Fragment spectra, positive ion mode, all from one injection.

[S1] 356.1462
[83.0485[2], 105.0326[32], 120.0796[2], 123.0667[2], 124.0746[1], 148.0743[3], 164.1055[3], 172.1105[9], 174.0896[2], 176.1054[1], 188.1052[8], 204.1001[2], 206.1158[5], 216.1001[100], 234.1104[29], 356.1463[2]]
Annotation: Ion formula C20H22NO5+; adduct and structure open. Estimated probability 1.00. tR 3.5 min.
Peaks:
105.0326 = C7H5O+
172.1105 = C12H14N+ loss of C8H8O5
188.1052 = C12H14NO+ loss of C8H8O4
206.1158 = C12H16NO2+ loss of C8H6O3
216.1001 = C13H14NO2+ loss of C7H8O3
234.1104 = C13H16NO3+ loss of C7H6O2
356.1463 = C20H22NO5+ (precursor)

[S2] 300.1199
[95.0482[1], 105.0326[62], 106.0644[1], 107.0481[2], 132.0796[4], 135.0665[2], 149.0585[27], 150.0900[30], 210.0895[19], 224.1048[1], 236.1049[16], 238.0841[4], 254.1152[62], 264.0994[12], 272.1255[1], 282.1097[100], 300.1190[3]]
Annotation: C17H18NO4+; most likely C17H17NO4 as [M+H]+. No structure assigned. Estimated probability 0.97. tR 3.3 min.
Peaks:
105.0326 = C7H5O+ loss of C10H13NO3
149.0585 = C9H9O2+ loss of C8H9NO2
150.0900 = C9H12NO+ loss of C8H6O3
210.0895 = C14H12NO+ loss of C3H6O3
236.1049 = C16H14NO+ loss of CH2O2 + H2O
254.1152 = C16H16NO2+ loss of CH2O2
264.0994 = C17H14NO2+ loss of 2 H2O
282.1097 = C17H16NO3+ loss of H2O
300.1190 = C17H18NO4+ (precursor)

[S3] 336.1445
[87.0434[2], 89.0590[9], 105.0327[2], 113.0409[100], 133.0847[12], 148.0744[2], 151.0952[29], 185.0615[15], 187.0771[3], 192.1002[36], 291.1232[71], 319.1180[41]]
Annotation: Tentative composition C14H26NO6S+. Estimated probability 0.84. tR 3.4 min.
Peaks:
89.0590 = C4H9O2+
113.0409 = C6H9S+
133.0847 = C6H13O3+
151.0952 = C6H15O4+ loss of C8H11NO2S
185.0615 = C9H13O2S+ loss of C5H13NO4
192.1002 = C11H14NO2+ loss of C3H12O4S
291.1232 = C13H23O5S+ loss of CH3NO
319.1180 = C14H23O6S+ loss of NH3

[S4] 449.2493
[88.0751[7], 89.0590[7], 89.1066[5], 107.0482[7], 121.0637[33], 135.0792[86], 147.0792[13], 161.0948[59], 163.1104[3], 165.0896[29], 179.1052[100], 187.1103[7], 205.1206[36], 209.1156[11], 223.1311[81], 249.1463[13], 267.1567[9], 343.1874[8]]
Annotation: C25H37O7+; most likely C25H36O7 as [M+H]+. No structure assigned. Class: Benzene and substituted derivatives. Estimated probability 0.93. tR 3.5 min.
Candidates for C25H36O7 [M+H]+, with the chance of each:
CC(C)(c1ccc(OCCOCCO)cc1)c1ccc(OCCOCCOCCO)cc1 (in silico): 14%
CC(C)(c1ccc(OCCOCCO)cc1)c1ccc(OCCOCCO)c(CCO)c1: 7%
CC(C)(c1ccc(OCCO)cc1)c1ccc(OCCOCCOCCOCCO)cc1 (in silico): 5%
none of these: 74%
Peaks:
107.0482 = C7H7O+
121.0637 = C8H9O+
135.0792 = C9H11O+
147.0792 = C10H11O+
161.0948 = C11H13O+
165.0896 = C10H13O2+
179.1052 = C11H15O2+
187.1103 = C13H15O+
205.1206 = C13H17O2+
209.1156 = C12H17O3+
223.1311 = C13H19O3+
249.1463 = C15H21O3+
267.1567 = C15H23O4+ loss of C10H14O3
343.1874 = C21H27O4+ loss of C4H10O3

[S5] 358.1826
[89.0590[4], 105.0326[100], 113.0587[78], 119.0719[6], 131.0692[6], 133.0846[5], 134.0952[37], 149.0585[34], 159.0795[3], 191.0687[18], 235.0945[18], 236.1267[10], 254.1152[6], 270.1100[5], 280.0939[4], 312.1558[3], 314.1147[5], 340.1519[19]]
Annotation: Ion formula C17H28NO7+; adduct and structure open. Class: Benzene and substituted derivatives. Estimated probability 0.96. tR 3.4 min.
Peaks:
89.0590 = C4H9O2+
105.0326 = C7H5O+
113.0587 = C6H9O2+
131.0692 = C6H11O3+
133.0846 = C6H13O3+
149.0585 = C9H9O2+
191.0687 = C11H11O3+ loss of C6H17NO4
236.1267 = C13H18NO3+ loss of C4H10O4
254.1152 = C16H16NO2+ loss of CH12O5
270.1100 = C16H16NO3+ loss of CH12O4

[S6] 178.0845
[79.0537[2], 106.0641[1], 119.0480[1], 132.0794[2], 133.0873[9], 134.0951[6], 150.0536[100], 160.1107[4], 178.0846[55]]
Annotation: C10H12NO2+; most likely C10H11NO2 as [M+H]+. No structure assigned. Estimated probability 0.89. tR 3.6 min.
Candidates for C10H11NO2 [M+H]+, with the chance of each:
4-(azetidin-1-yl)benzoic acid, O=C(O)c1ccc(N2CCC2)cc1: 5%
1,2,3,4-tetrahydroquinoline-6-carboxylic acid, O=C(O)c1ccc2c(c1)CCCN2: 5%
none of these: 90%
Peaks:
134.0951 = C9H12N+ loss of CO2
150.0536 = C8H8NO2+ loss of C2H4
178.0846 = C10H12NO2+ (precursor)

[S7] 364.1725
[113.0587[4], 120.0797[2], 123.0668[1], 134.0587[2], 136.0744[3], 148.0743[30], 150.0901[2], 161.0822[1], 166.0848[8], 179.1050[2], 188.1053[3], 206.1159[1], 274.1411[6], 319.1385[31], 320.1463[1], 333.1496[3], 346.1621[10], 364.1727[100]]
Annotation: C19H26NO6+; most likely C19H25NO6 as [M+H]+. No structure assigned. Estimated probability 0.93. tR 3.4 min.
Peaks:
113.0587 = C6H9O2+
120.0797 = C8H10N+
134.0587 = C8H8NO+
136.0744 = C8H10NO+
148.0743 = C9H10NO+
150.0901 = C9H12NO+
166.0848 = C9H12NO2+ loss of C10H14O4
179.1050 = C11H15O2+ loss of C8H11NO4
188.1053 = C12H14NO+ loss of C7H12O5
206.1159 = C12H16NO2+ loss of C7H10O4
274.1411 = C16H20NO3+ loss of C3H6O3
319.1385 = C17H21NO5+•
320.1463 = C17H22NO5+ loss of C2H4O
346.1621 = C19H24NO5+ loss of H2O
364.1727 = C19H26NO6+ (precursor)

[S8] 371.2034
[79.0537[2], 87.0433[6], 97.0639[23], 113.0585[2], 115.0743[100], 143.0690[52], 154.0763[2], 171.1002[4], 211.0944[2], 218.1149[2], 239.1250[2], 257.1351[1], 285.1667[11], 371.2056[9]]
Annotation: Formula only (level 4): ion C19H31O7+; adduct uncertain. tR 3.6 min.
Peaks:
87.0433 = C4H7O2+
97.0639 = C6H9O+
115.0743 = C6H11O2+
143.0690 = C7H11O3+
285.1667 = C15H25O5+ loss of C4H6O2
371.2056 = C19H31O7+ (precursor)

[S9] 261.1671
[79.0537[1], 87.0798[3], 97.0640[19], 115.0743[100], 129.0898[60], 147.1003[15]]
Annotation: C13H25O5+; most likely C13H24O5 as [M+H]+. No structure assigned. Estimated probability 0.99. tR 3.3 min.
Peaks:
97.0640 = C6H9O+ loss of C7H16O4
115.0743 = C6H11O2+ loss of C7H14O3
129.0898 = C7H13O2+ loss of C6H12O3
147.1003 = C7H15O3+ loss of C6H10O2

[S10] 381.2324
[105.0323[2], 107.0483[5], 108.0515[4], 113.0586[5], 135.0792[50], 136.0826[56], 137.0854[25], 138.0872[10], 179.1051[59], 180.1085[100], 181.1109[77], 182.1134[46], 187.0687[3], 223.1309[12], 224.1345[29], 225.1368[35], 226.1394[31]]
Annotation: No confident match or formula. tR 3.8 min.

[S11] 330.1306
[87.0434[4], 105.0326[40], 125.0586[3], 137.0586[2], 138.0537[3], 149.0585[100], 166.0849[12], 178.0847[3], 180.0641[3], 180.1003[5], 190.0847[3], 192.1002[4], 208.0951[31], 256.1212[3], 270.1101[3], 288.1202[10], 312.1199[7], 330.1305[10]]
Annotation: C18H20NO5+; most likely C18H19NO5 as [M+H]+. No structure assigned. Class: Benzene and substituted derivatives. Estimated probability 0.87. tR 3.5 min.
Peaks:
105.0326 = C7H5O+
149.0585 = C9H9O2+ loss of C9H11NO3
166.0849 = C9H12NO2+ loss of C9H8O3
180.1003 = C10H14NO2+ loss of C8H6O3
192.1002 = C11H14NO2+ loss of C7H6O3
208.0951 = C11H14NO3+ loss of C7H6O2
288.1202 = C16H18NO4+ loss of C2H2O
312.1199 = C18H18NO4+ loss of H2O
330.1305 = C18H20NO5+ (precursor)

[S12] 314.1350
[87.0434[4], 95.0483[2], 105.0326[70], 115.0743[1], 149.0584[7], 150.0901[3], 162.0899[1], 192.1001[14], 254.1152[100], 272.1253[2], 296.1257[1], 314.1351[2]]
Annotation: C18H20NO4+; most likely C18H19NO4 as [M+H]+. No structure assigned. Estimated probability 0.84. tR 3.6 min.
Peaks:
87.0434 = C4H7O2+
105.0326 = C7H5O+
149.0584 = C9H9O2+ loss of C9H11NO2
192.1001 = C11H14NO2+ loss of C7H6O2
254.1152 = C16H16NO2+ loss of C2H4O2
314.1351 = C18H20NO4+ (precursor)

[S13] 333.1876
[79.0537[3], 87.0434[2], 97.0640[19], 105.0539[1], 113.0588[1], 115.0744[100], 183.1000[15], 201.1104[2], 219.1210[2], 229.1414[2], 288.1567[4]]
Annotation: Tentative composition C16H29O7+. Another ion of the same compound would help confirm this. Estimated probability 0.76. tR 3.4 min.
Peaks:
97.0640 = C6H9O+
115.0744 = C6H11O2+
183.1000 = C10H15O3+ loss of C6H14O4

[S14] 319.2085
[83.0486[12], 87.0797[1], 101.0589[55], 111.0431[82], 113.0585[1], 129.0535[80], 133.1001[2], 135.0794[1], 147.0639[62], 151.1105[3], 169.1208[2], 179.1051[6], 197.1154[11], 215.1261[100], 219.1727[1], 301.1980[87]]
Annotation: C16H31O6+; most likely C16H30O6 as [M+H]+. No structure assigned. Class: Fatty Acyls. Estimated probability 1.00. tR 3.4 min.
Candidates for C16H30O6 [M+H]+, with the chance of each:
bis(3-hydroxy-2,2-dimethylpropyl) hexanedioate, CC(C)(CO)COC(=O)CCCCC(=O)OCC(C)(C)CO: 21%
bis(5-hydroxypentyl) hexanedioate, O=C(CCCCC(=O)OCCCCCO)OCCCCCO: 5%
none of these: 74%
Peaks:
83.0486 = C5H7O+
101.0589 = C5H9O2+
111.0431 = C6H7O2+
129.0535 = C6H9O3+ loss of C10H22O3
147.0639 = C6H11O4+ loss of C10H20O2
215.1261 = C11H19O4+ loss of C5H12O2
301.1980 = C16H29O5+ loss of H2O

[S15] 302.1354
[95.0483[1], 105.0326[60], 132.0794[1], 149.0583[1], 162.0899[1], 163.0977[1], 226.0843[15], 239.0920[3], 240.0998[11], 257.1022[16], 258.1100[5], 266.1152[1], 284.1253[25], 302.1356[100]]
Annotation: C17H20NO4+; most likely C17H19NO4 as [M+H]+. No structure assigned. Estimated probability 0.98. tR 3.3 min.
Candidates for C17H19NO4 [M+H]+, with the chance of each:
O=C(Oc1ccc(N(CCO)CCO)cc1)c1ccccc1 (in silico): 12%
none of these: 88%
Peaks:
105.0326 = C7H5O+ loss of C10H15NO3
226.0843 = C14H12NO2+ loss of C3H8O2
240.0998 = C15H14NO2+ loss of C2H6O2
257.1022 = C15H15NO3+•
258.1100 = C15H16NO3+ loss of C2H4O
284.1253 = C17H18NO3+ loss of H2O
302.1356 = C17H20NO4+ (precursor)

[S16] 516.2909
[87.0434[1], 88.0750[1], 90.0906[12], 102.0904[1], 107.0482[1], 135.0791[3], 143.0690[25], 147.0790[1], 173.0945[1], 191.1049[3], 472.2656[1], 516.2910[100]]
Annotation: Ion formula C29H42NO7+; adduct and structure open. Class: Benzene and substituted derivatives. Estimated probability 0.97. tR 3.6 min.
Candidates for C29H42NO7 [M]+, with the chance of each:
C=C(C)C(=O)OCC(O)COc1ccc(C(C)(C)c2ccc(OCC(O)C[N+](C)(C)CCO)cc2)cc1 (in silico): 12%
none of these: 88%
Peaks:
87.0434 = C4H7O2+
88.0750 = C4H10NO+
90.0906 = C4H12NO+
102.0904 = C5H12NO+
135.0791 = C9H11O+
143.0690 = C7H11O3+
173.0945 = C12H13O+
191.1049 = C12H15O2+
516.2910 = C29H42NO7+ (precursor)

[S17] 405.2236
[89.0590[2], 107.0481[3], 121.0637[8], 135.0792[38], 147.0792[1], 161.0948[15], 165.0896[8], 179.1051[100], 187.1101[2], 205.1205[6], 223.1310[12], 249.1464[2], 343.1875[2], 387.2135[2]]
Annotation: Ion formula C23H33O6+; adduct and structure open. Class: Benzene and substituted derivatives. Estimated probability 1.00. tR 3.5 min.
Peaks:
121.0637 = C8H9O+
135.0792 = C9H11O+
161.0948 = C11H13O+
165.0896 = C10H13O2+
179.1051 = C11H15O2+
205.1205 = C13H17O2+
223.1310 = C13H19O3+ loss of C10H14O3

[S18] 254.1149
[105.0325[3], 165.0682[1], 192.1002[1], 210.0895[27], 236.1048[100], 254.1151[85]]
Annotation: Ion formula C16H16NO2+; adduct and structure open. Estimated probability 1.00. tR 3.6 min.
Peaks:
210.0895 = C14H12NO+ loss of C2H4O
236.1048 = C16H14NO+ loss of H2O
254.1151 = C16H16NO2+ (precursor)

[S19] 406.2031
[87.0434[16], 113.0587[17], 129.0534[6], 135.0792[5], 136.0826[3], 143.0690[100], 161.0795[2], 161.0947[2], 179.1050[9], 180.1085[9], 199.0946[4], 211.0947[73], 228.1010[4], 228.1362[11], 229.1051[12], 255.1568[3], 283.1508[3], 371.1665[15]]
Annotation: C18H32NO9+; most likely C18H28O9 as [M+NH4]+. No structure assigned. Estimated probability 0.93. tR 3.5 min.
Peaks:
87.0434 = C4H7O2+
113.0587 = C6H9O2+
129.0534 = C6H9O3+
135.0792 = C9H11O+
143.0690 = C7H11O3+
179.1050 = C11H15O2+
199.0946 = C10H15O4+
211.0947 = C11H15O4+ loss of C7H17NO5
228.1362 = C15H18NO+ loss of C3H14O8
229.1051 = C11H17O5+ loss of C7H15NO4
371.1665 = C18H27O8+ loss of H2O + NH3

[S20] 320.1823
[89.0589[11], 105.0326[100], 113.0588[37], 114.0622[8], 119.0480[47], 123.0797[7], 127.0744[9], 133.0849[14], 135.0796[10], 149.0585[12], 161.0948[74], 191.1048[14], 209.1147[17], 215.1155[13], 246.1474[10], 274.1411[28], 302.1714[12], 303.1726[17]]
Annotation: Ion formula C18H26NO4+; adduct and structure open. Estimated probability 0.98. tR 3.7 min.
Peaks:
105.0326 = C7H5O+
113.0588 = C6H9O2+
119.0480 = C8H7O+
123.0797 = C8H11O+ loss of C10H15NO3
127.0744 = C7H11O2+ loss of C11H15NO2
135.0796 = C9H11O+ loss of C9H15NO3
149.0585 = C9H9O2+ loss of C9H17NO2
161.0948 = C11H13O+ loss of C7H13NO3
191.1048 = C12H15O2+ loss of C6H11NO2
209.1147 = C12H17O3+ loss of C6H9NO
246.1474 = C15H20NO2+ loss of C3H6O2
274.1411 = C16H20NO3+ loss of C2H6O
302.1714 = C18H24NO3+ loss of H2O

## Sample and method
Organism or sample type: Homo sapiens
Acquired on: Q Exactive
Preparation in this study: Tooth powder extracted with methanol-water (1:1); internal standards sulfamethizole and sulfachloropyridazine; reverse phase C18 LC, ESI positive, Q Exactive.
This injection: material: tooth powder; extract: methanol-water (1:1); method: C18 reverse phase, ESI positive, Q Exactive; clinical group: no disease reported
Data set: phase2 1000 teeth
MassIVE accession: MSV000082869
